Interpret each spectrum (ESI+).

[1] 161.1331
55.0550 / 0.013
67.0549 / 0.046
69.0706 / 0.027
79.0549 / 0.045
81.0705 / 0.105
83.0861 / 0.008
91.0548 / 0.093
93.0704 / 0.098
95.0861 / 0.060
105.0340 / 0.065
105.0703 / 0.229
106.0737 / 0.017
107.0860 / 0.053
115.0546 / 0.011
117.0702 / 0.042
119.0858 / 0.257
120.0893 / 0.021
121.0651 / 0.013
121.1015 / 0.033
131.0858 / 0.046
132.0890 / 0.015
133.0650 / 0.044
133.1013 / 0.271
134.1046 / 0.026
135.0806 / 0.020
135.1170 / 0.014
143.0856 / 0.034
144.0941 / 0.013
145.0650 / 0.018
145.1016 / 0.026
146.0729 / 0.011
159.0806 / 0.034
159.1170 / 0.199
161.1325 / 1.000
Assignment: Ion formula C12H17+; adduct and structure open. It comes off at 9.7 min.
Annotated peaks: m/z 161.1325 precursor; m/z 145.1016 C11H13+ loss of CH4; m/z 135.1170 C10H15+ loss of C2H2; m/z 133.1013 C10H13+ loss of C2H4; m/z 131.0858 C10H11+ loss of C2H6; m/z 121.1015 C9H13+ loss of C3H4; m/z 119.0858 C9H11+ loss of C3H6; m/z 117.0702 C9H9+ loss of C3H8; m/z 107.0860 C8H11+ loss of C4H6; m/z 105.0703 C8H9+ loss of C4H8; m/z 95.0861 C7H11+ loss of C5H6; m/z 93.0704 C7H9+ loss of C5H8; m/z 91.0548 C7H7+ loss of C5H10; m/z 81.0705 C6H9+ loss of C6H8; m/z 79.0549 C6H7+ loss of C6H10; m/z 69.0706 C5H9+ loss of C7H8; m/z 67.0549 C5H7+ loss of C7H10; m/z 55.0550 C4H7+

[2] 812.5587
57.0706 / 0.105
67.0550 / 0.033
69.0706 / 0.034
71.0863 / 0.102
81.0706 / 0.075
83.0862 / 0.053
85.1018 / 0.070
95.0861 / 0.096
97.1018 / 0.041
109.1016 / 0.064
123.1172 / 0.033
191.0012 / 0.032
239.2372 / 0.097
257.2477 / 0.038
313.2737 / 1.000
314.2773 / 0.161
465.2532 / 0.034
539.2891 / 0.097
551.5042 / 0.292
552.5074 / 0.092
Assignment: Level 3: SQDG 16:0_16:0 | C41H78O12S | [M+NH4]+. It comes off at 9.7 min.
Annotated peaks: m/z 551.5042 C35H67O4+; m/z 539.2891 C25H47O10S+; m/z 313.2737 C19H37O3+; m/z 239.2372 C16H31O+; m/z 109.1016 C8H13+; m/z 97.1018 C7H13+; m/z 95.0861 C7H11+; m/z 85.1018 C6H13+; m/z 83.0862 C6H11+; m/z 81.0706 C6H9+; m/z 71.0863 C5H11+; m/z 57.0706 C4H9+

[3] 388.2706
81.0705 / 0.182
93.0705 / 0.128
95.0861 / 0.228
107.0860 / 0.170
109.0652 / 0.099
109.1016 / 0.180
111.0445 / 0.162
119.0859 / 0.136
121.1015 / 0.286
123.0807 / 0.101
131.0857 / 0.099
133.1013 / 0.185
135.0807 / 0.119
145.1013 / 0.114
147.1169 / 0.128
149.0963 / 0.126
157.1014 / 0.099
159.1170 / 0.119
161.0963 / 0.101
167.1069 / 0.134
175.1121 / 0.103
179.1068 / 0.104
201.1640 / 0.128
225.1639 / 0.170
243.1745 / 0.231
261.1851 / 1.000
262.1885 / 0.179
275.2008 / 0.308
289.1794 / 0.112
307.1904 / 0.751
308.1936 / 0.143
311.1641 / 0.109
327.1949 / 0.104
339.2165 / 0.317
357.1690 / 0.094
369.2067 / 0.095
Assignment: C20H38NO6+; most likely C20H34O6 as [M+NH4]+. No structure assigned. It comes off at 9.7 min.
Annotated peaks: m/z 339.2165 C19H31O5+ loss of CH7NO; m/z 307.1904 C18H27O4+ loss of C2H11NO2; m/z 289.1794 C18H25O3+ loss of C2H13NO3; m/z 275.2008 C18H27O2+; m/z 261.1851 C17H25O2+; m/z 243.1745 C17H23O+; m/z 225.1639 C17H21+; m/z 201.1640 C15H21+; m/z 179.1068 C11H15O2+; m/z 175.1121 C12H15O+; m/z 167.1069 C10H15O2+; m/z 161.0963 C11H13O+; m/z 159.1170 C12H15+; m/z 157.1014 C12H13+; m/z 149.0963 C10H13O+; m/z 147.1169 C11H15+; m/z 145.1013 C11H13+; m/z 135.0807 C9H11O+; m/z 133.1013 C10H13+; m/z 131.0857 C10H11+; m/z 123.0807 C8H11O+; m/z 121.1015 C9H13+; m/z 119.0859 C9H11+; m/z 111.0445 C6H7O2+; m/z 109.1016 C8H13+; m/z 109.0652 C7H9O+; m/z 107.0860 C8H11+; m/z 95.0861 C7H11+; m/z 93.0705 C7H9+; m/z 81.0705 C6H9+

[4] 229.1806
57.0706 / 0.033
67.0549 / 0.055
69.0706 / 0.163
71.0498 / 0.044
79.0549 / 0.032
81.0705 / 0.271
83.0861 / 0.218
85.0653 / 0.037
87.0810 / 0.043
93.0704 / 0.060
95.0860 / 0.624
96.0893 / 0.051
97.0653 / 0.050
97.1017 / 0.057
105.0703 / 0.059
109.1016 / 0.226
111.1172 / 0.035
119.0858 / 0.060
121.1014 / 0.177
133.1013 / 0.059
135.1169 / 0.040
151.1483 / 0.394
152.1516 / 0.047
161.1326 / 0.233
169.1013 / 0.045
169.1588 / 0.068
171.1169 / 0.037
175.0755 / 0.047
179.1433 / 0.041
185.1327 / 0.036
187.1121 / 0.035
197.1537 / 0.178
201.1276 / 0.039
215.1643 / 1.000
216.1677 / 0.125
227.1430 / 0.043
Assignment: C13H25O3+; most likely C13H24O3 as [M+H]+. No structure assigned. Class: Fatty Acyls. It comes off at 9.7 min.
Annotated peaks: m/z 215.1643 C12H23O3+ loss of CH2; m/z 197.1537 C12H21O2+ loss of CH4O; m/z 179.1433 C12H19O+ loss of CH6O2; m/z 169.1588 C11H21O+ loss of C2H4O2; m/z 161.1326 C12H17+ loss of CH8O3; m/z 151.1483 C11H19+ loss of C2H6O3; m/z 135.1169 C10H15+ loss of C3H10O3; m/z 133.1013 C10H13+ loss of C3H12O3; m/z 121.1014 C9H13+; m/z 119.0858 C9H11+; m/z 109.1016 C8H13+; m/z 105.0703 C8H9+; m/z 97.1017 C7H13+; m/z 97.0653 C6H9O+; m/z 95.0860 C7H11+; m/z 93.0704 C7H9+; m/z 87.0810 C5H11O+; m/z 83.0861 C6H11+; m/z 81.0705 C6H9+; m/z 71.0498 C4H7O+; m/z 69.0706 C5H9+; m/z 67.0549 C5H7+

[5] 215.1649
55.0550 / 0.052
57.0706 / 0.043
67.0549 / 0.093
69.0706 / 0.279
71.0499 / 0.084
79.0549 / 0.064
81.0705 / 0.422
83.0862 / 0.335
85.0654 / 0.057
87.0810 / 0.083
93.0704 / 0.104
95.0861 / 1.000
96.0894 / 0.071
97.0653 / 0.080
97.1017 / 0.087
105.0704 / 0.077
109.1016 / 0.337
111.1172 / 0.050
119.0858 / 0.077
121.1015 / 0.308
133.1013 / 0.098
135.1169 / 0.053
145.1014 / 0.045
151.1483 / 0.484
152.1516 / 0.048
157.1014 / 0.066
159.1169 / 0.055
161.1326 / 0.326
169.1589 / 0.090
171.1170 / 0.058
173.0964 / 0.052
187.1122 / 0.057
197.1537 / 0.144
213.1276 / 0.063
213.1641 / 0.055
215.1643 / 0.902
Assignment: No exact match. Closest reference: Dodecanedioic acid, O=C(O)CCCCCCCCCCC(=O)O ([M+H-H2O]+ 213.1485), shifted by +2.0157 (+H2). That gives C12H23O3+. Treat the relationship as a lead only. Co-elutes with scan 4, which gives this ion as a fragment: possibly formed in the source. It comes off at 9.7 min.
Annotated peaks: m/z 215.1643 precursor; m/z 169.1589 C11H21O+ loss of CH2O2; m/z 161.1326 C12H17+ loss of 3 H2O; m/z 151.1483 C11H19+ loss of CH2O2 + H2O; m/z 135.1169 C10H15+ loss of C2H8O3; m/z 133.1013 C10H13+ loss of C2H10O3; m/z 121.1015 C9H13+ loss of C3H10O3; m/z 119.0858 C9H11+ loss of C3H12O3; m/z 111.1172 C8H15+; m/z 109.1016 C8H13+; m/z 105.0704 C8H9+; m/z 97.1017 C7H13+; m/z 97.0653 C6H9O+; m/z 95.0861 C7H11+; m/z 93.0704 C7H9+; m/z 87.0810 C5H11O+; m/z 85.0654 C5H9O+; m/z 83.0862 C6H11+; m/z 81.0705 C6H9+; m/z 79.0549 C6H7+; m/z 71.0499 C4H7O+; m/z 69.0706 C5H9+; m/z 67.0549 C5H7+; m/z 57.0706 C4H9+; m/z 55.0550 C4H7+

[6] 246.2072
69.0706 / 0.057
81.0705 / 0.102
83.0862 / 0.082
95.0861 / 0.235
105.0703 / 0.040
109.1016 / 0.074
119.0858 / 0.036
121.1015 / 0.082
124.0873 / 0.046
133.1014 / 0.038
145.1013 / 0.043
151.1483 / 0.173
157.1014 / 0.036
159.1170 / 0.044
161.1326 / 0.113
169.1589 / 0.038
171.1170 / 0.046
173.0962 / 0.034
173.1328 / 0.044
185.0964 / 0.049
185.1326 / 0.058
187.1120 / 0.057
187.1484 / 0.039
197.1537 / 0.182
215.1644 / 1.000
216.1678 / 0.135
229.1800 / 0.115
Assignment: C13H28NO3+; most likely C13H24O3 as [M+NH4]+. No structure assigned. It comes off at 9.7 min.
Annotated peaks: m/z 229.1800 C13H25O3+ loss of NH3; m/z 215.1644 C12H23O3+ loss of CH5N; m/z 197.1537 C12H21O2+ loss of CH7NO; m/z 161.1326 C12H17+ loss of CH11NO3; m/z 151.1483 C11H19+ loss of C2H9NO3; m/z 121.1015 C9H13+; m/z 109.1016 C8H13+; m/z 95.0861 C7H11+; m/z 83.0862 C6H11+; m/z 81.0705 C6H9+; m/z 69.0706 C5H9+
Structure candidates for C13H24O3 [M+NH4]+, most likely first: methyl 11-oxododecanoate, COC(=O)CCCCCCCCCC(C)=O, p=0.12; not listed, p=0.88

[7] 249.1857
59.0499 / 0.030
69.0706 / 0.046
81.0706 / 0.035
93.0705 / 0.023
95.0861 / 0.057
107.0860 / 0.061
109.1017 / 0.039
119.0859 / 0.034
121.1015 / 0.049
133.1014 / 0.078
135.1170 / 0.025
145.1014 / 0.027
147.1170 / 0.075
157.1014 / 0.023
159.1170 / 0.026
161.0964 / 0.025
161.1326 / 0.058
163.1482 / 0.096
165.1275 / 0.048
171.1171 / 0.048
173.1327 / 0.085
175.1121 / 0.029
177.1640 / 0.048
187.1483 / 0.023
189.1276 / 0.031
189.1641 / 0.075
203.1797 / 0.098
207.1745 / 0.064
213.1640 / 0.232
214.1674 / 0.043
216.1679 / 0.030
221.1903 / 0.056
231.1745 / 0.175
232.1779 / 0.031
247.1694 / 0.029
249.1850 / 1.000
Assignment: Ion formula C16H25O2+; adduct and structure open. It comes off at 9.7 min.
Annotated peaks: m/z 249.1850 precursor; m/z 231.1745 C16H23O+ loss of H2O; m/z 221.1903 C15H25O+ loss of CO; m/z 213.1640 C16H21+ loss of 2 H2O; m/z 207.1745 C14H23O+ loss of C2H2O; m/z 203.1797 C15H23+ loss of CH2O2; m/z 189.1641 C14H21+ loss of C2H4O2; m/z 189.1276 C13H17O+ loss of C3H8O; m/z 187.1483 C14H19+ loss of C2H6O2; m/z 177.1640 C13H21+ loss of C3H4O2; m/z 175.1121 C12H15O+ loss of C4H10O; m/z 173.1327 C13H17+ loss of C3H8O2; m/z 171.1171 C13H15+ loss of C3H10O2; m/z 165.1275 C11H17O+ loss of C5H8O; m/z 163.1482 C12H19+ loss of C4H6O2; m/z 161.1326 C12H17+ loss of C4H8O2; m/z 161.0964 C11H13O+ loss of C5H12O; m/z 159.1170 C12H15+ loss of C4H10O2; m/z 147.1170 C11H15+; m/z 145.1014 C11H13+; m/z 135.1170 C10H15+; m/z 133.1014 C10H13+; m/z 121.1015 C9H13+; m/z 119.0859 C9H11+; m/z 109.1017 C8H13+; m/z 107.0860 C8H11+; m/z 95.0861 C7H11+; m/z 93.0705 C7H9+; m/z 81.0706 C6H9+; m/z 69.0706 C5H9+; m/z 59.0499 C3H7O+

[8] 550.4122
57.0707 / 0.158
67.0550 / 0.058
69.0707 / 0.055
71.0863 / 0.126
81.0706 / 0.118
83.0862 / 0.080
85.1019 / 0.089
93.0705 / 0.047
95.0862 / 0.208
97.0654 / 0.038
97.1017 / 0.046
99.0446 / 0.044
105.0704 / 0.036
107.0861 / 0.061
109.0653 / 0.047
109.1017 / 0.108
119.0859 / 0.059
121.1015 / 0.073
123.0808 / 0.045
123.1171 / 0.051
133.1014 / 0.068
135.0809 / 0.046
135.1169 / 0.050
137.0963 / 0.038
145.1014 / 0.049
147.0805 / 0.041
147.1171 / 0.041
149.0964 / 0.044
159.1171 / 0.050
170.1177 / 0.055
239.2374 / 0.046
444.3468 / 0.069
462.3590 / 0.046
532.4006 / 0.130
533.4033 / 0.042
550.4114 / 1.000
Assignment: Ion formula C32H56NO6+; adduct and structure open. It comes off at 9.7 min.
Annotated peaks: m/z 550.4114 precursor; m/z 532.4006 C32H54NO5+ loss of H2O; m/z 462.3590 C28H48NO4+ loss of C4H8O2; m/z 444.3468 C28H46NO3+; m/z 239.2374 C16H31O+; m/z 170.1177 C9H16NO2+; m/z 159.1171 C12H15+; m/z 149.0964 C10H13O+; m/z 147.1171 C11H15+; m/z 147.0805 C10H11O+; m/z 145.1014 C11H13+; m/z 137.0963 C9H13O+; m/z 135.1169 C10H15+; m/z 135.0809 C9H11O+; m/z 133.1014 C10H13+; m/z 123.1171 C9H15+; m/z 123.0808 C8H11O+; m/z 121.1015 C9H13+; m/z 119.0859 C9H11+; m/z 109.1017 C8H13+; m/z 109.0653 C7H9O+; m/z 107.0861 C8H11+; m/z 105.0704 C8H9+; m/z 99.0446 C5H7O2+; m/z 97.1017 C7H13+; m/z 97.0654 C6H9O+; m/z 95.0862 C7H11+; m/z 93.0705 C7H9+; m/z 85.1019 C6H13+; m/z 83.0862 C6H11+; m/z 81.0706 C6H9+; m/z 71.0863 C5H11+; m/z 69.0707 C5H9+; m/z 67.0550 C5H7+; m/z 57.0707 C4H9+

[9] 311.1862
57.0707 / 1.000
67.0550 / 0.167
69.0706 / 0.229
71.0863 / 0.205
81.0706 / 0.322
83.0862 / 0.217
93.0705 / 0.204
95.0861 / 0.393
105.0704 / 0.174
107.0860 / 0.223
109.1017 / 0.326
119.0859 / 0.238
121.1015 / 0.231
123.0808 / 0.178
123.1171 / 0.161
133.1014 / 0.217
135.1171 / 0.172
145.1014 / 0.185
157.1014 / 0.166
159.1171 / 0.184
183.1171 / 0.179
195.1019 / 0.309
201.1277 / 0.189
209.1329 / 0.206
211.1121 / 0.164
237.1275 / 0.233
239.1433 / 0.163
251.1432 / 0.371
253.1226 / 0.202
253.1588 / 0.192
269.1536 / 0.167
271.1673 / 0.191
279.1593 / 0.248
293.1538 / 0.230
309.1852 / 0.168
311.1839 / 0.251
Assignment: Ion formula C17H27O5+; adduct and structure open. Another ion of the same compound would help confirm this. It comes off at 9.7 min.
Annotated peaks: m/z 311.1839 precursor; m/z 279.1593 C16H23O4+ loss of CH4O; m/z 239.1433 C17H19O+ loss of H8O4; m/z 211.1121 C15H15O+; m/z 209.1329 C16H17+; m/z 201.1277 C14H17O+; m/z 195.1019 C11H15O3+; m/z 183.1171 C14H15+; m/z 159.1171 C12H15+; m/z 157.1014 C12H13+; m/z 145.1014 C11H13+; m/z 135.1171 C10H15+; m/z 133.1014 C10H13+; m/z 123.1171 C9H15+; m/z 123.0808 C8H11O+; m/z 121.1015 C9H13+; m/z 119.0859 C9H11+; m/z 109.1017 C8H13+; m/z 107.0860 C8H11+; m/z 105.0704 C8H9+; m/z 95.0861 C7H11+; m/z 93.0705 C7H9+; m/z 83.0862 C6H11+; m/z 81.0706 C6H9+; m/z 71.0863 C5H11+; m/z 69.0706 C5H9+; m/z 67.0550 C5H7+; m/z 57.0707 C4H9+

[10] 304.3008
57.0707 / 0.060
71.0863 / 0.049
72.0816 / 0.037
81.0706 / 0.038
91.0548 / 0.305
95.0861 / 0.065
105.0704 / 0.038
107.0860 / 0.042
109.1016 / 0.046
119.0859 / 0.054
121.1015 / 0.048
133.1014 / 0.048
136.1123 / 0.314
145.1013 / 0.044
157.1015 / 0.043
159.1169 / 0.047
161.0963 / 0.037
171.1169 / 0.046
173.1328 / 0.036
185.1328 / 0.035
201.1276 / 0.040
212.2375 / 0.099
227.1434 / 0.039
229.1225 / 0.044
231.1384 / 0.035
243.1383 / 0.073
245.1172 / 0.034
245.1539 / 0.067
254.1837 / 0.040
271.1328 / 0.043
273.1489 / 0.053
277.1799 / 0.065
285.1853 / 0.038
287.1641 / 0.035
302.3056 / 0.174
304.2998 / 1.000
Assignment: Ion formula C21H38N+; adduct and structure open. It comes off at 9.7 min.
Annotated peaks: m/z 304.2998 precursor; m/z 212.2375 C14H30N+ loss of C7H8; m/z 159.1169 C12H15+; m/z 145.1013 C11H13+; m/z 136.1123 C9H14N+; m/z 133.1014 C10H13+; m/z 121.1015 C9H13+; m/z 119.0859 C9H11+; m/z 109.1016 C8H13+; m/z 107.0860 C8H11+; m/z 105.0704 C8H9+; m/z 95.0861 C7H11+; m/z 91.0548 C7H7+; m/z 81.0706 C6H9+; m/z 72.0816 C4H10N+; m/z 71.0863 C5H11+; m/z 57.0707 C4H9+

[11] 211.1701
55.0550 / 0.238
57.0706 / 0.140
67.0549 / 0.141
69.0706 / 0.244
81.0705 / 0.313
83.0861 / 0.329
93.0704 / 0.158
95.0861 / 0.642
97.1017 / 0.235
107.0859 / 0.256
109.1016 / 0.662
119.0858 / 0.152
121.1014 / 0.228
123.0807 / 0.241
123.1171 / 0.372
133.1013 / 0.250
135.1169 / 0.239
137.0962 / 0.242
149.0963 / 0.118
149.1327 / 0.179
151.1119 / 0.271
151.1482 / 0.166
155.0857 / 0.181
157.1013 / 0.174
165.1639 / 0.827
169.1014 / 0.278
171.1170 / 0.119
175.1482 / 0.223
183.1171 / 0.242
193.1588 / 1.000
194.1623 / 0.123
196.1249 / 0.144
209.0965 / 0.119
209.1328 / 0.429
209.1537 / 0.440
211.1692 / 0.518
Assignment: Ion formula C13H23O2+; adduct and structure open. It comes off at 9.7 min.
Annotated peaks: m/z 211.1692 precursor; m/z 193.1588 C13H21O+ loss of H2O; m/z 175.1482 C13H19+ loss of 2 H2O; m/z 165.1639 C12H21+ loss of CH2O2; m/z 151.1482 C11H19+ loss of C2H4O2; m/z 151.1119 C10H15O+ loss of C3H8O; m/z 149.1327 C11H17+ loss of C2H6O2; m/z 149.0963 C10H13O+ loss of C3H10O; m/z 137.0962 C9H13O+ loss of C4H10O; m/z 135.1169 C10H15+ loss of C3H8O2; m/z 133.1013 C10H13+ loss of C3H10O2; m/z 123.1171 C9H15+ loss of C4H8O2; m/z 123.0807 C8H11O+ loss of C5H12O; m/z 121.1014 C9H13+ loss of C4H10O2; m/z 109.1016 C8H13+; m/z 107.0859 C8H11+; m/z 97.1017 C7H13+; m/z 95.0861 C7H11+; m/z 93.0704 C7H9+; m/z 83.0861 C6H11+; m/z 81.0705 C6H9+; m/z 69.0706 C5H9+; m/z 67.0549 C5H7+; m/z 57.0706 C4H9+; m/z 55.0550 C4H7+

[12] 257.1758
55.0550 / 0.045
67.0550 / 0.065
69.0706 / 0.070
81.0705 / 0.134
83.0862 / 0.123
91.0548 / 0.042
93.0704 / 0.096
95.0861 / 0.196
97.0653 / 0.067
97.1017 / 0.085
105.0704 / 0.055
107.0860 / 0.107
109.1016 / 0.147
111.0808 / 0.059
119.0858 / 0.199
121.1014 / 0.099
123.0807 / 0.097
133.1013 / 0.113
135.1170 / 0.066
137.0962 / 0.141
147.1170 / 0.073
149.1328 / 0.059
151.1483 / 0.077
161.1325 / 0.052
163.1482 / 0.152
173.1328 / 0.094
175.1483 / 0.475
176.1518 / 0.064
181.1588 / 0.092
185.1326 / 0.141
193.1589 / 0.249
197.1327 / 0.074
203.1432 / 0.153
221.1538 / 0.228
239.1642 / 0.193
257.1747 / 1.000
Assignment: Ion formula C14H25O4+; adduct and structure open. Class: Fatty Acyls. It comes off at 9.8 min.
Annotated peaks: m/z 257.1747 precursor; m/z 239.1642 C14H23O3+ loss of H2O; m/z 221.1538 C14H21O2+ loss of 2 H2O; m/z 203.1432 C14H19O+ loss of 3 H2O; m/z 193.1589 C13H21O+ loss of CH2O2 + H2O; m/z 185.1326 C14H17+ loss of H8O4; m/z 181.1588 C12H21O+ loss of C2H4O3; m/z 175.1483 C13H19+ loss of CH6O4; m/z 173.1328 C13H17+ loss of CH8O4; m/z 163.1482 C12H19+ loss of C2H6O4; m/z 161.1325 C12H17+ loss of C2H8O4; m/z 151.1483 C11H19+; m/z 149.1328 C11H17+; m/z 147.1170 C11H15+; m/z 137.0962 C9H13O+; m/z 135.1170 C10H15+; m/z 133.1013 C10H13+; m/z 123.0807 C8H11O+; m/z 121.1014 C9H13+; m/z 119.0858 C9H11+; m/z 111.0808 C7H11O+; m/z 109.1016 C8H13+; m/z 107.0860 C8H11+; m/z 105.0704 C8H9+; m/z 97.1017 C7H13+; m/z 97.0653 C6H9O+; m/z 95.0861 C7H11+; m/z 93.0704 C7H9+; m/z 91.0548 C7H7+; m/z 83.0862 C6H11+; m/z 81.0705 C6H9+; m/z 69.0706 C5H9+; m/z 67.0550 C5H7+; m/z 55.0550 C4H7+

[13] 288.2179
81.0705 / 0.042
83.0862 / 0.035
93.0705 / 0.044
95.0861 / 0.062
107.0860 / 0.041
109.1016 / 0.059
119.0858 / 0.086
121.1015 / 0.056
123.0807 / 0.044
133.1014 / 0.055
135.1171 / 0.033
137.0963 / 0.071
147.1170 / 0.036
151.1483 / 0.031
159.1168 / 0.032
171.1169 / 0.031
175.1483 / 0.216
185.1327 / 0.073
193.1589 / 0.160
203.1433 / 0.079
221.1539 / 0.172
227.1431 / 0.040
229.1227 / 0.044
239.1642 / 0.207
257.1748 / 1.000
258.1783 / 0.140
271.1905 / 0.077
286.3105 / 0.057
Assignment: Ion formula C15H30NO4+; adduct and structure open. It comes off at 9.8 min.
Annotated peaks: m/z 271.1905 C15H27O4+ loss of NH3; m/z 257.1748 C14H25O4+ loss of CH5N; m/z 239.1642 C14H23O3+ loss of CH7NO; m/z 221.1539 C14H21O2+ loss of CH9NO2; m/z 203.1433 C14H19O+ loss of CH11NO3; m/z 193.1589 C13H21O+ loss of C2H9NO3; m/z 185.1327 C14H17+; m/z 175.1483 C13H19+; m/z 137.0963 C9H13O+; m/z 133.1014 C10H13+; m/z 123.0807 C8H11O+; m/z 121.1015 C9H13+; m/z 119.0858 C9H11+; m/z 109.1016 C8H13+; m/z 107.0860 C8H11+; m/z 95.0861 C7H11+; m/z 93.0705 C7H9+; m/z 81.0705 C6H9+

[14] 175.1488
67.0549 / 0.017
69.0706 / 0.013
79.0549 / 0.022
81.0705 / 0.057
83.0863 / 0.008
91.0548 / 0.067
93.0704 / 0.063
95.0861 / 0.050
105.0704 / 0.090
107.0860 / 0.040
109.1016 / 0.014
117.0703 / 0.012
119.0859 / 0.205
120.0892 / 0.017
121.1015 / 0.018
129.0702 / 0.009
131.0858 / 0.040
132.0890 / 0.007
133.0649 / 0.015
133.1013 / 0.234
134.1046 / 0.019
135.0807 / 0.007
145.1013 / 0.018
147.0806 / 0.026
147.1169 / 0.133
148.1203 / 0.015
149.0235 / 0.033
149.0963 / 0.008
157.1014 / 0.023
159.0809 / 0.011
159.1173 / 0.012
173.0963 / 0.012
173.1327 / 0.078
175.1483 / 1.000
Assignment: Ion formula C13H19+; adduct and structure open. It comes off at 9.8 min.
Annotated peaks: m/z 175.1483 precursor; m/z 159.1173 C12H15+ loss of CH4; m/z 147.1169 C11H15+ loss of C2H4; m/z 145.1013 C11H13+ loss of C2H6; m/z 133.1013 C10H13+ loss of C3H6; m/z 131.0858 C10H11+ loss of C3H8; m/z 121.1015 C9H13+ loss of C4H6; m/z 119.0859 C9H11+ loss of C4H8; m/z 117.0703 C9H9+ loss of C4H10; m/z 109.1016 C8H13+ loss of C5H6; m/z 107.0860 C8H11+ loss of C5H8; m/z 105.0704 C8H9+ loss of C5H10; m/z 95.0861 C7H11+ loss of C6H8; m/z 93.0704 C7H9+ loss of C6H10; m/z 91.0548 C7H7+ loss of C6H12; m/z 81.0705 C6H9+ loss of C7H10; m/z 79.0549 C6H7+ loss of C7H12; m/z 69.0706 C5H9+; m/z 67.0549 C5H7+
Structure candidates for C13H20O [M+H-H2O]+, most likely first: 2,5,5-trimethyl-1,3,6,7-tetrahydronaphthalen-2-ol, CC1(O)CC=C2C(=CCCC2(C)C)C1, p=0.12; CC1=CC2=CC(O)CC(C)(C)C2CC1 (in silico), p=0.03; not listed, p=0.85

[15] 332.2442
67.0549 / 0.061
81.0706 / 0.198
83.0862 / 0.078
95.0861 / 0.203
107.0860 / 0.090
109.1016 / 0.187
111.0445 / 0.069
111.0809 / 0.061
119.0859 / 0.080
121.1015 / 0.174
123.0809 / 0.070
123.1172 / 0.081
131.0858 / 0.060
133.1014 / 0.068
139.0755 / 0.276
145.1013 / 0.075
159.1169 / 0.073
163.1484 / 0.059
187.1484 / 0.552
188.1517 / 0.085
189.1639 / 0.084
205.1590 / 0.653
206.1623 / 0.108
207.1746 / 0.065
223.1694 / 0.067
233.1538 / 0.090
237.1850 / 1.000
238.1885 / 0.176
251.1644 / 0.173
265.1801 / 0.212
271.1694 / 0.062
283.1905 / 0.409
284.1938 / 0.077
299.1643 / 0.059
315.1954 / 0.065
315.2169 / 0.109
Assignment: Ion formula C17H34NO5+; adduct and structure open. It comes off at 9.8 min.
Annotated peaks: m/z 315.2169 C17H31O5+ loss of NH3; m/z 283.1905 C16H27O4+ loss of CH7NO; m/z 265.1801 C16H25O3+ loss of CH9NO2; m/z 251.1644 C15H23O3+ loss of C2H11NO2; m/z 237.1850 C15H25O2+ loss of C2H9NO3; m/z 233.1538 C15H21O2+ loss of C2H13NO3; m/z 223.1694 C14H23O2+; m/z 207.1746 C14H23O+; m/z 205.1590 C14H21O+; m/z 189.1639 C14H21+; m/z 187.1484 C14H19+; m/z 163.1484 C12H19+; m/z 159.1169 C12H15+; m/z 145.1013 C11H13+; m/z 139.0755 C8H11O2+; m/z 133.1014 C10H13+; m/z 131.0858 C10H11+; m/z 123.1172 C9H15+; m/z 123.0809 C8H11O+; m/z 121.1015 C9H13+; m/z 119.0859 C9H11+; m/z 111.0809 C7H11O+; m/z 111.0445 C6H7O2+; m/z 109.1016 C8H13+; m/z 107.0860 C8H11+; m/z 95.0861 C7H11+; m/z 83.0862 C6H11+; m/z 81.0706 C6H9+; m/z 67.0549 C5H7+

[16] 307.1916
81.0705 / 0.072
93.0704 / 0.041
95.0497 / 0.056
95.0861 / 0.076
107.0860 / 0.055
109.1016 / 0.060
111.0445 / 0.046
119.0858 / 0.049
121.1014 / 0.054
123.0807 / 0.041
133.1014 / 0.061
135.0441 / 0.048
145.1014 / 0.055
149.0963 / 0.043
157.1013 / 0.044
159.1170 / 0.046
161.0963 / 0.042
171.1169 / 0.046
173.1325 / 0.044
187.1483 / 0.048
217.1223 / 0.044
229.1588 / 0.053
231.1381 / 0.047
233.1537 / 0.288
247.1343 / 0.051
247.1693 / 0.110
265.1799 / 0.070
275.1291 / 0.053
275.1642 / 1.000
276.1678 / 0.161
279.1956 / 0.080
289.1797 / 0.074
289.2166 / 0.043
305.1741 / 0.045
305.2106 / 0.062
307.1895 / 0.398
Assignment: Ion formula C18H27O4+; adduct and structure open. It comes off at 9.8 min.
Annotated peaks: m/z 307.1895 precursor; m/z 289.1797 C18H25O3+ loss of H2O; m/z 279.1956 C17H27O3+ loss of CO; m/z 275.1642 C17H23O3+ loss of CH4O; m/z 265.1799 C16H25O3+ loss of C2H2O; m/z 247.1693 C16H23O2+ loss of C2H4O2; m/z 247.1343 C15H19O3+ loss of C3H8O; m/z 233.1537 C15H21O2+ loss of C3H6O2; m/z 231.1381 C15H19O2+ loss of C3H8O2; m/z 229.1588 C16H21O+ loss of C2H6O3; m/z 217.1223 C14H17O2+ loss of C4H10O2; m/z 187.1483 C14H19+; m/z 173.1325 C13H17+; m/z 171.1169 C13H15+; m/z 161.0963 C11H13O+; m/z 159.1170 C12H15+; m/z 157.1013 C12H13+; m/z 149.0963 C10H13O+; m/z 145.1014 C11H13+; m/z 135.0441 C8H7O2+; m/z 133.1014 C10H13+; m/z 123.0807 C8H11O+; m/z 121.1014 C9H13+; m/z 119.0858 C9H11+; m/z 111.0445 C6H7O2+; m/z 109.1016 C8H13+; m/z 107.0860 C8H11+; m/z 95.0861 C7H11+; m/z 95.0497 C6H7O+; m/z 93.0704 C7H9+; m/z 81.0705 C6H9+

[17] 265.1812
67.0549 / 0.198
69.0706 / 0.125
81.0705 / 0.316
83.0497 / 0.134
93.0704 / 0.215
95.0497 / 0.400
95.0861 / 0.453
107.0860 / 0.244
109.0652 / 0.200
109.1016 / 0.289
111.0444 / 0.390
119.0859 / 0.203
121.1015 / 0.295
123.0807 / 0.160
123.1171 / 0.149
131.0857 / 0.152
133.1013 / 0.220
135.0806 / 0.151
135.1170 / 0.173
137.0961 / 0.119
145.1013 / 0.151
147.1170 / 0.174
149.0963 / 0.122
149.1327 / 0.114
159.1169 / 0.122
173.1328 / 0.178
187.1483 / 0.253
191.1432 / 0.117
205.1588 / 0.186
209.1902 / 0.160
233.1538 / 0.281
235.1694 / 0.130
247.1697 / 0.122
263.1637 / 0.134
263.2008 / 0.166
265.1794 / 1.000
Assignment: Ion formula C16H25O3+; adduct and structure open. May be an in-source fragment of scan 15. It comes off at 9.8 min.
Annotated peaks: m/z 265.1794 precursor; m/z 247.1697 C16H23O2+ loss of H2O; m/z 235.1694 C15H23O2+ loss of CH2O; m/z 233.1538 C15H21O2+ loss of CH4O; m/z 209.1902 C14H25O+ loss of C2O2; m/z 205.1588 C14H21O+ loss of C2H4O2; m/z 191.1432 C13H19O+ loss of C3H6O2; m/z 187.1483 C14H19+ loss of C2H6O3; m/z 173.1328 C13H17+ loss of C3H8O3; m/z 159.1169 C12H15+; m/z 149.1327 C11H17+; m/z 149.0963 C10H13O+; m/z 147.1170 C11H15+; m/z 145.1013 C11H13+; m/z 137.0961 C9H13O+; m/z 135.1170 C10H15+; m/z 135.0806 C9H11O+; m/z 133.1013 C10H13+; m/z 131.0857 C10H11+; m/z 123.1171 C9H15+; m/z 123.0807 C8H11O+; m/z 121.1015 C9H13+; m/z 119.0859 C9H11+; m/z 111.0444 C6H7O2+; m/z 109.1016 C8H13+; m/z 109.0652 C7H9O+; m/z 107.0860 C8H11+; m/z 95.0861 C7H11+; m/z 95.0497 C6H7O+; m/z 93.0704 C7H9+; m/z 83.0497 C5H7O+; m/z 81.0705 C6H9+; m/z 69.0706 C5H9+; m/z 67.0549 C5H7+

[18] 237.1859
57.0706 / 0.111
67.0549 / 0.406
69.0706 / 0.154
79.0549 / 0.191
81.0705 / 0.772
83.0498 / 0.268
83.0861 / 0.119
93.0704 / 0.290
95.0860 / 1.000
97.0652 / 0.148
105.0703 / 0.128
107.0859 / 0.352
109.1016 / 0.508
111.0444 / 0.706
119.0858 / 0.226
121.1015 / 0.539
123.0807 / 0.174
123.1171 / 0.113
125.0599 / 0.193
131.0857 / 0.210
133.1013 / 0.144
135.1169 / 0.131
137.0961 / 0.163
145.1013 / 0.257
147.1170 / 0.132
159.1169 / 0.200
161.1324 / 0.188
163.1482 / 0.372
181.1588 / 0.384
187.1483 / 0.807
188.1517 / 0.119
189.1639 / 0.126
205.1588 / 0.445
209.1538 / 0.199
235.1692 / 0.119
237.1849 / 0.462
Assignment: Ion formula C15H25O2+; adduct and structure open. May be an in-source fragment of scan 15. It comes off at 9.8 min.
Annotated peaks: m/z 237.1849 precursor; m/z 209.1538 C13H21O2+ loss of C2H4; m/z 205.1588 C14H21O+ loss of CH4O; m/z 189.1639 C14H21+ loss of CH4O2; m/z 187.1483 C14H19+ loss of CH6O2; m/z 181.1588 C12H21O+ loss of C3H4O; m/z 163.1482 C12H19+ loss of C3H6O2; m/z 161.1324 C12H17+ loss of C3H8O2; m/z 159.1169 C12H15+ loss of C3H10O2; m/z 147.1170 C11H15+ loss of C4H10O2; m/z 137.0961 C9H13O+; m/z 135.1169 C10H15+; m/z 133.1013 C10H13+; m/z 125.0599 C7H9O2+; m/z 123.1171 C9H15+; m/z 123.0807 C8H11O+; m/z 121.1015 C9H13+; m/z 119.0858 C9H11+; m/z 111.0444 C6H7O2+; m/z 109.1016 C8H13+; m/z 107.0859 C8H11+; m/z 105.0703 C8H9+; m/z 97.0652 C6H9O+; m/z 95.0860 C7H11+; m/z 93.0704 C7H9+; m/z 83.0861 C6H11+; m/z 83.0498 C5H7O+; m/z 81.0705 C6H9+; m/z 79.0549 C6H7+; m/z 69.0706 C5H9+; m/z 67.0549 C5H7+; m/z 57.0706 C4H9+

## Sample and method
Listed for the study as a whole: Synechococcus, environmental samples
Mass spectrometer: Q Exactive HF-X
Preparation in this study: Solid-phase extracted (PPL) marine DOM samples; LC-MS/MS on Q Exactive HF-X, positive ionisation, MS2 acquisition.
Method: positive mode, MS2, Q Exactive HF-X
Data set: DOM Interlab-LCMS 2021 - lab 18
Accession: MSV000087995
